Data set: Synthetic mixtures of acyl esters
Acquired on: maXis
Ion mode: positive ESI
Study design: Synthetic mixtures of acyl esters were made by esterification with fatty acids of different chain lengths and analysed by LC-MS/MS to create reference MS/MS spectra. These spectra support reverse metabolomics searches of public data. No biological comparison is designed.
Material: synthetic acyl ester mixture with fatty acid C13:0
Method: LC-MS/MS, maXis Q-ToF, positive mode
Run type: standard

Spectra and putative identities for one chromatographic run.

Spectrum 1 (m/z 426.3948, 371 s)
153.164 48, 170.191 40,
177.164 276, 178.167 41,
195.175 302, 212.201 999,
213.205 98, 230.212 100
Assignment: C26H52NO3+; most likely C26H51NO3 as [M+H]+. No structure assigned. Class: Fatty Acyls. (p = 0.96).
Peak assignments: 153.164 = C11H21+; 170.191 = C11H24N+; 177.164 = C13H21+; 195.175 = C13H23O+; 212.201 = C13H26NO+; 230.212 = C13H28NO2+ (loss of C13H24O)
Candidates for C26H51NO3 [M+H]+, with the chance of each: CCCCCCCCCCCCC(=O)OC(CCCCCCCCCC)CC(N)=O (in silico): 0.12; something else: 0.88

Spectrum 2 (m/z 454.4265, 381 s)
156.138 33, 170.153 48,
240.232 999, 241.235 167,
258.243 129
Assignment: C28H56NO3+; most likely C28H55NO3 as [M+H]+. No structure assigned. Class: Fatty Acyls. (p = 0.99).
Peak assignments: 170.153 = C10H20NO+; 240.232 = C15H30NO+; 258.243 = C15H32NO2+ (loss of C13H24O)
Candidates for C28H55NO3 [M+H]+, with the chance of each: [(3R)-1-amino-1-oxopentadecan-3-yl] tridecanoate, CCCCCCCCCCCCC(=O)OC(CCCCCCCCCCCC)CC(N)=O: 0.27; CCCCCCCCCCCCC(=O)NCCCCCCCCCCCCCCC(=O)O (in silico): 0.03; something else: 0.70

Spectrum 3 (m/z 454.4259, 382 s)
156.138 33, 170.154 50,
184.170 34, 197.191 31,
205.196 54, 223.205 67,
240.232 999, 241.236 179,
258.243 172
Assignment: C28H56NO3+; most likely C28H55NO3 as [M+H]+. No structure assigned. Class: Fatty Acyls. (p = 0.99).
Peak assignments: 170.154 = C10H20NO+; 205.196 = C15H25+; 240.232 = C15H30NO+; 258.243 = C15H32NO2+ (loss of C13H24O)
Candidates for C28H55NO3 [M+H]+, with the chance of each: [(3R)-1-amino-1-oxopentadecan-3-yl] tridecanoate, CCCCCCCCCCCCC(=O)OC(CCCCCCCCCCCC)CC(N)=O: 0.27; CCCCCCCCCCCCC(=O)NCCCCCCCCCCCCCCC(=O)O (in silico): 0.03; something else: 0.70

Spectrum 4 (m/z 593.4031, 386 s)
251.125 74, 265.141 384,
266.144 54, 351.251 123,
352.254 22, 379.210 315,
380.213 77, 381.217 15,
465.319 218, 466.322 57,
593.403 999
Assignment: C32H58NaO8+; most likely C32H58O8 as [M+Na]+. No structure assigned. (p = 0.91).
Peak assignments: 251.125 = C12H20NaO4+; 265.141 = C13H22NaO4+; 351.251 = C19H36NaO4+; 379.210 = C19H32NaO6+; 465.319 = C25H46NaO6+ (loss of C7H12O2); 593.403 = C32H58NaO8+ precursor

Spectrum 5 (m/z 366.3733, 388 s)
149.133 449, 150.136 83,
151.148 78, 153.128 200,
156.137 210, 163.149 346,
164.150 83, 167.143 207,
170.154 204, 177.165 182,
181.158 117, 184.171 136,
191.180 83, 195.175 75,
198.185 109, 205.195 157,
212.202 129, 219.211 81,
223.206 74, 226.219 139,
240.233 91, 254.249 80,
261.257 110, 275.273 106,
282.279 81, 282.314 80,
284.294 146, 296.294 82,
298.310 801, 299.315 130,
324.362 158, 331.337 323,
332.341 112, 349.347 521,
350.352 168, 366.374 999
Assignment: C24H48NO+; most likely C24H47NO as [M+H]+. No structure assigned. Class: Fatty Acyls. (p = 0.96).
Peak assignments: 149.133 = C11H17+; 151.148 = C11H19+; 153.128 = C10H17O+; 156.137 = C9H18NO+; 163.149 = C12H19+; 167.143 = C11H19O+ (loss of C13H29N); 170.154 = C10H20NO+ (loss of C14H28); 177.165 = C13H21+ (loss of C11H27NO); 191.180 = C14H23+ (loss of C10H25NO); 198.185 = C12H24NO+ (loss of C12H24); 212.202 = C13H26NO+ (loss of C11H22); 223.206 = C15H27O+ (loss of C9H21N); 240.233 = C15H30NO+ (loss of C9H18); 282.279 = C18H36NO+ (loss of C6H12); 282.314 = C19H40N+ (loss of C5H8O); 284.294 = C18H38NO+ (loss of C6H10); 296.294 = C19H38NO+ (loss of C5H10); 298.310 = C19H40NO+ (loss of C5H8); 324.362 = C22H46N+ (loss of C2H2O); 349.347 = C24H45O+ (loss of NH3); 366.374 = C24H48NO+ precursor

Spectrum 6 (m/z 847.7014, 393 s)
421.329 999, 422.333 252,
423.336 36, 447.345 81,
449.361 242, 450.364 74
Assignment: No annotation.

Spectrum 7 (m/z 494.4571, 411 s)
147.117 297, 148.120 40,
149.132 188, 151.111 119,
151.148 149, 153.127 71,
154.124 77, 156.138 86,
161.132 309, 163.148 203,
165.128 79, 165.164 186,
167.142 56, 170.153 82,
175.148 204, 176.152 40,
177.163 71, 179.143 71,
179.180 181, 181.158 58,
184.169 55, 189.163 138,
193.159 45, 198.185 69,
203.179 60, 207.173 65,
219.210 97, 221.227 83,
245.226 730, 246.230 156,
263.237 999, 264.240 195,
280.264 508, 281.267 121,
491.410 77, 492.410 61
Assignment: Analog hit: a known compound | CCCCCCCCCCCCC(=O)OC(CC=CCCCCCCCC(=O)O)CCCCCC | [M+H]+ | delta -0.9840 | +HN -O. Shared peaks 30, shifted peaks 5. Likely C31H59NO3, observed as [M+H]+. Likely change: O replaced by NH (such as acid to amide). The link is tentative.
Peak assignments: 147.117 = C11H15+; 149.132 = C11H17+; 151.111 = C10H15O+; 151.148 = C11H19+; 153.127 = C10H17O+; 161.132 = C12H17+; 163.148 = C12H19+; 165.128 = C11H17O+; 165.164 = C12H21+; 167.142 = C11H19O+; 175.148 = C13H19+; 177.163 = C13H21+; 179.143 = C12H19O+; 179.180 = C13H23+; 181.158 = C12H21O+; 189.163 = C14H21+; 193.159 = C13H21O+; 198.185 = C12H24NO+; 203.179 = C15H23+; 219.210 = C16H27+; 221.227 = C16H29+; 245.226 = C18H29+; 263.237 = C18H31O+; 280.264 = C18H34NO+

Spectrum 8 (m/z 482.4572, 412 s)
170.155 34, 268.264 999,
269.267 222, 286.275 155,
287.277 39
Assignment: C30H60NO3+; most likely C30H59NO3 as [M+H]+. No structure assigned. (p = 0.78).
Peak assignments: 268.264 = C17H34NO+; 286.275 = C17H36NO2+ (loss of C13H24O)

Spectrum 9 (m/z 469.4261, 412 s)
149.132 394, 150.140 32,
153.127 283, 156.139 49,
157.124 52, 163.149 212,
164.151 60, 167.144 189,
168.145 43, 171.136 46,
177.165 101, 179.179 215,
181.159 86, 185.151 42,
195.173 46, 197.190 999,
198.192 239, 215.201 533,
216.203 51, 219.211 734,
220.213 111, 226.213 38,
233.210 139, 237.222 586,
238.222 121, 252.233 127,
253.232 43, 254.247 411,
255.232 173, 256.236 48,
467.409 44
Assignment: Neutral formula C29H56O4 ([M+H]+); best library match 3-hydroxy palmitic acid-C13:0, SMILES CCCCCCCCCCCCCC(CC(=O)O)OC(=O)CCCCCCCCCCCC. Chain, branch and double-bond positions are not determined.
Peak assignments: 149.132 = C11H17+; 153.127 = C10H17O+; 163.149 = C12H19+; 167.144 = C11H19O+; 177.165 = C13H21+; 179.179 = C13H23+; 181.159 = C12H21O+; 197.190 = C13H25O+; 215.201 = C13H27O2+; 219.211 = C16H27+; 237.222 = C16H29O+; 255.232 = C16H31O2+

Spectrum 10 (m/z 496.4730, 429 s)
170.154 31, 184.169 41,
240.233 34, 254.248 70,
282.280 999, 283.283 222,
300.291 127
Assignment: C31H62NO3+; most likely C31H61NO3 as [M+H]+. No structure assigned. Class: Fatty Acyls. (p = 0.94).
Peak assignments: 184.169 = C11H22NO+; 254.248 = C16H32NO+; 282.280 = C18H36NO+

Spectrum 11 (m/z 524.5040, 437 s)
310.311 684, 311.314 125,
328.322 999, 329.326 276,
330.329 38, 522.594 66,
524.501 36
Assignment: Composition C33H66NO3+; not identified further. (p = 0.99).
Peak assignments: 310.311 = C20H40NO+; 328.322 = C20H42NO2+ (loss of C13H24O); 524.501 = C33H66NO3+ precursor

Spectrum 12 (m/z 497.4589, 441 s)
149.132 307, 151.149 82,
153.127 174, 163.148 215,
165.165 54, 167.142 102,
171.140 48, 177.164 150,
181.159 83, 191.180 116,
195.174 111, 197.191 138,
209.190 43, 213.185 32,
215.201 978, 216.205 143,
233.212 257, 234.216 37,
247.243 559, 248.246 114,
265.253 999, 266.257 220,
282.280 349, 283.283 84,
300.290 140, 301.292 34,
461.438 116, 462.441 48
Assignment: Composition C31H61O4+; not identified further. Class: Fatty Acyls. (p = 0.96).
Peak assignments: 149.132 = C11H17+; 151.149 = C11H19+; 153.127 = C10H17O+; 163.148 = C12H19+; 165.165 = C12H21+; 167.142 = C11H19O+; 177.164 = C13H21+; 181.159 = C12H21O+; 191.180 = C14H23+; 195.174 = C13H23O+; 209.190 = C14H25O+; 215.201 = C13H27O2+; 233.212 = C13H29O3+; 247.243 = C18H31+; 265.253 = C18H33O+

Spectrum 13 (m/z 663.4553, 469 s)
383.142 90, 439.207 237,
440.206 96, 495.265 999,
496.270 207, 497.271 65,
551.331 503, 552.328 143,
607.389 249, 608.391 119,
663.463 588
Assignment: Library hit: Tris(2,4-di-tert-butylphenyl)phosphate; C42H63O4P; [M+H]+; CC(C)(C)c1ccc(OP(=O)(Oc2ccc(C(C)(C)C)cc2C(C)(C)C)Oc2ccc(C(C)(C)C)cc2C(C)(C)C)c(C(C)(C)C)c1. Class: Organic acids and derivatives / Organic phosphoric acids and derivatives.
Peak assignments: 495.265 = C30H40O4P+ (loss of C12H24); 607.389 = C38H56O4P+ (loss of C4H8)

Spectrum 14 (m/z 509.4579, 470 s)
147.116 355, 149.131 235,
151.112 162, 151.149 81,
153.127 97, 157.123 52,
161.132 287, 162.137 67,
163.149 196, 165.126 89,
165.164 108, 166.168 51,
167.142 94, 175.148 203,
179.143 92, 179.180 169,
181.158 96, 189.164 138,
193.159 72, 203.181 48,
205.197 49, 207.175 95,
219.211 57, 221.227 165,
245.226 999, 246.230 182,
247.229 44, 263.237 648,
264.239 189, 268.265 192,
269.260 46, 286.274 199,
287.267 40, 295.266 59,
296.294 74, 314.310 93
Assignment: Composition C32H61O4+; not identified further. Class: Fatty Acyls. (p = 0.99).
Peak assignments: 147.116 = C11H15+; 151.112 = C10H15O+; 151.149 = C11H19+; 153.127 = C10H17O+; 161.132 = C12H17+; 165.164 = C12H21+; 175.148 = C13H19+; 179.143 = C12H19O+; 179.180 = C13H23+; 189.164 = C14H21+; 193.159 = C13H21O+; 207.175 = C14H23O+; 219.211 = C16H27+; 221.227 = C16H29+; 245.226 = C18H29+; 263.237 = C18H31O+

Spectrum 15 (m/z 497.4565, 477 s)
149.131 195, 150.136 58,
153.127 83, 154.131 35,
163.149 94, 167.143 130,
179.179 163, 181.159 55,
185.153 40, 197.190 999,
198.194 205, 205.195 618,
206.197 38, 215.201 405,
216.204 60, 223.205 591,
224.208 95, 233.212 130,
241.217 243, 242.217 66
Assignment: Composition C31H61O4+; not identified further. Class: Fatty Acyls. (p = 0.96).
Peak assignments: 153.127 = C10H17O+; 163.149 = C12H19+; 167.143 = C11H19O+; 179.179 = C13H23+; 181.159 = C12H21O+; 185.153 = C11H21O2+; 197.190 = C13H25O+; 205.195 = C15H25+; 215.201 = C13H27O2+; 223.205 = C15H27O+; 233.212 = C13H29O3+; 241.217 = C15H29O2+

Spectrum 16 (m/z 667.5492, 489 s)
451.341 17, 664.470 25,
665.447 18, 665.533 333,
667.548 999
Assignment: Unknown.

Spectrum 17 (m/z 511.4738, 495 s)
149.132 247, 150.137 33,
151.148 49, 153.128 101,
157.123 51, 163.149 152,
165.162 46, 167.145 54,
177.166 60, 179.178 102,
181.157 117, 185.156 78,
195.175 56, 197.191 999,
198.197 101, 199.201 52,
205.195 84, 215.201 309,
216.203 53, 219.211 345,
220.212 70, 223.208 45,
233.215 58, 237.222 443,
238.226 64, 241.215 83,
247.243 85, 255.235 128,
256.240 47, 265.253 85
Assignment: Composition C32H63O4+; not identified further. Class: Fatty Acyls. (p = 0.99).
Peak assignments: 149.132 = C11H17+; 151.148 = C11H19+; 153.128 = C10H17O+; 157.123 = C9H17O2+; 179.178 = C13H23+; 195.175 = C13H23O+; 197.191 = C13H25O+; 205.195 = C15H25+; 215.201 = C13H27O2+; 219.211 = C16H27+; 237.222 = C16H29O+; 241.215 = C15H29O2+; 265.253 = C18H33O+

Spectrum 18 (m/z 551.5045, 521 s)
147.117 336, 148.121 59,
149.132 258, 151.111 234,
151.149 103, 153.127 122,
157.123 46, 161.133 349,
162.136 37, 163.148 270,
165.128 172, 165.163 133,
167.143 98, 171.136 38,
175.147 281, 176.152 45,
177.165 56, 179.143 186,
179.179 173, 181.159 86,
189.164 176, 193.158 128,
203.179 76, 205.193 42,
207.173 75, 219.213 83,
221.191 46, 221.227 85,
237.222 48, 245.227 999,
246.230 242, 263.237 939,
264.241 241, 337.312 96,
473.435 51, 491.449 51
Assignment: Composition C35H67O4+; not identified further. Class: Fatty Acyls. (p = 1.00).
Peak assignments: 147.117 = C11H15+; 149.132 = C11H17+; 151.111 = C10H15O+; 151.149 = C11H19+; 153.127 = C10H17O+; 157.123 = C9H17O2+; 161.133 = C12H17+; 163.148 = C12H19+; 165.128 = C11H17O+; 165.163 = C12H21+; 167.143 = C11H19O+; 175.147 = C13H19+; 177.165 = C13H21+; 179.143 = C12H19O+; 179.179 = C13H23+; 181.159 = C12H21O+; 189.164 = C14H21+; 193.158 = C13H21O+; 203.179 = C15H23+; 207.173 = C14H23O+; 221.191 = C15H25O+; 221.227 = C16H29+; 237.222 = C16H29O+; 245.227 = C18H29+; 263.237 = C18H31O+; 473.435 = C32H57O2+ (loss of C3H10O2)

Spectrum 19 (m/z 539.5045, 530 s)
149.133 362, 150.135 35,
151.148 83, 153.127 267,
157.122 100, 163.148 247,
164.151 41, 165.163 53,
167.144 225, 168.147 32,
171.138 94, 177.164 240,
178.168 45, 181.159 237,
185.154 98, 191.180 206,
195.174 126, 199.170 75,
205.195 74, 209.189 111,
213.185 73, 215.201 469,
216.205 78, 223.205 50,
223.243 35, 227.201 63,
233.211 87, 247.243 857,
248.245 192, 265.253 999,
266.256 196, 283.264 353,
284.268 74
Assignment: Composition C34H67O4+; not identified further. Class: Fatty Acyls. (p = 1.00).
Peak assignments: 149.133 = C11H17+; 151.148 = C11H19+; 153.127 = C10H17O+; 157.122 = C9H17O2+; 163.148 = C12H19+; 165.163 = C12H21+; 167.144 = C11H19O+; 171.138 = C10H19O2+; 177.164 = C13H21+; 181.159 = C12H21O+; 185.154 = C11H21O2+; 191.180 = C14H23+; 195.174 = C13H23O+; 205.195 = C15H25+; 209.189 = C14H25O+; 213.185 = C13H25O2+; 215.201 = C13H27O2+; 223.205 = C15H27O+; 227.201 = C14H27O2+; 233.211 = C13H29O3+; 265.253 = C18H33O+; 283.264 = C18H35O2+

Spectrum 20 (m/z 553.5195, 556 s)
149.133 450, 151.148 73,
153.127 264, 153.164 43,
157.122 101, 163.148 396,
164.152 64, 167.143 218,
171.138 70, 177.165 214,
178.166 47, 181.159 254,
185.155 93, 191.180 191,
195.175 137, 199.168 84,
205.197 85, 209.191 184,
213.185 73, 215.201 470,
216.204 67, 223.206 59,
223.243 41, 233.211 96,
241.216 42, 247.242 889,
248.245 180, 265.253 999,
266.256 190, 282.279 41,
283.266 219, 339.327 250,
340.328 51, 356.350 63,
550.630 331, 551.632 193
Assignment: Composition C35H69O4+; not identified further. Class: Fatty Acyls. (p = 0.94).
Peak assignments: 149.133 = C11H17+; 151.148 = C11H19+; 153.127 = C10H17O+; 153.164 = C11H21+; 157.122 = C9H17O2+; 163.148 = C12H19+; 167.143 = C11H19O+; 171.138 = C10H19O2+; 181.159 = C12H21O+; 191.180 = C14H23+; 199.168 = C12H23O2+; 209.191 = C14H25O+; 213.185 = C13H25O2+; 215.201 = C13H27O2+; 223.206 = C15H27O+; 233.211 = C13H29O3+; 241.216 = C15H29O2+; 247.242 = C18H31+; 265.253 = C18H33O+
